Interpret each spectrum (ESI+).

Scan(id="S1", selectedIonMz=233.0818, charge="1+", mz=[91.0557,115.0550,116.0623,131.0867,141.0717,144.0577,145.0657,159.0818,172.0527,173.0604,187.0765,188.0809,189.0555,190.0635,191.0691,200.0478,215.0719,216.0746,218.0588], RelativeIntensity=[10,15,10,3,4,23,41,5,18,21,100,10,11,62,13,10,42,5,6], annotation=["C7H7+","C9H7+","","","C11H9+ (loss of C2H4O4)","","C10H9O+ (loss of C3H4O3)","C11H11O+ (loss of C2H2O3)","","C11H9O2+ (loss of C2H4O2)","C12H11O2+ (loss of CH2O2)","","C11H9O3+ (loss of C2H4O)","","","","C13H11O3+ (loss of H2O)","",""])
Interpretation: Composition C13H13O4+; not identified further. Estimated probability 1.00. tR 263 s.

Scan(id="S2", selectedIonMz=389.1244, charge="1+", mz=[95.0503,123.0807,137.0595,149.0236,151.0391,163.0437,165.0562,175.0165,193.0513,211.0613,212.0623,217.0494,233.0467,241.0848,261.0427,269.0808,270.0922,297.0746,299.0578,329.1035,357.0992,358.1000], RelativeIntensity=[12,9,23,17,11,12,35,18,31,100,7,10,28,9,8,26,12,8,26,47,45,20], annotation=["C6H7O+","","C8H9O2+","","C8H7O3+","","C9H9O3+","","C10H9O4+","C10H11O5+","","C12H9O4+","C12H9O5+","","C13H9O6+","C16H13O4+","","C17H13O5+ (loss of C3H8O3)","C16H11O6+ (loss of C4H10O2)","C18H17O6+ (loss of C2H4O2)","C19H17O7+ (loss of CH4O)",""])
Interpretation: Tentative: 3-O-methylfunicone (C20H20O8, [M+H]+), CC=Cc1occ(C(=O)c2c(OC)cc(OC)cc2C(=O)OC)c(=O)c1OC, or a close isomer. tR 269 s.

Scan(id="S3", selectedIonMz=151.0398, charge="1+", mz=[67.0560,68.9982,70.0026,77.0385,91.0571,95.0496,96.0527,105.0343,107.0494,123.0452,124.0741,151.0401], RelativeIntensity=[6,19,3,7,3,20,4,4,3,14,3,100], annotation=["C5H7+ (loss of C3O3)","C3HO2+ (loss of C5H6O)","","C6H5+ (loss of C2H2O3)","","C6H7O+ (loss of C2O2)","","C7H5O+ (loss of CH2O2)","C7H7O+ (loss of CO2)","","","C8H7O3+ (precursor)"])
Interpretation: Best ion formula, uncertain: C8H7O3+. Estimated probability 0.53. tR 263 s.

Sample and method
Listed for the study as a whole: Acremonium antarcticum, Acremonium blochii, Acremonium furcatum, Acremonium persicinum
Acquired on: impact HD
Preparation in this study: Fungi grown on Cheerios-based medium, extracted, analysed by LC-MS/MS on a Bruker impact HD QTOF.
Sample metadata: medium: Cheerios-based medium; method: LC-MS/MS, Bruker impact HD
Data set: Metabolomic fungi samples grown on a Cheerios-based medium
Keywords: Metabolomic, fungi, Microbes, Cheerios
Repository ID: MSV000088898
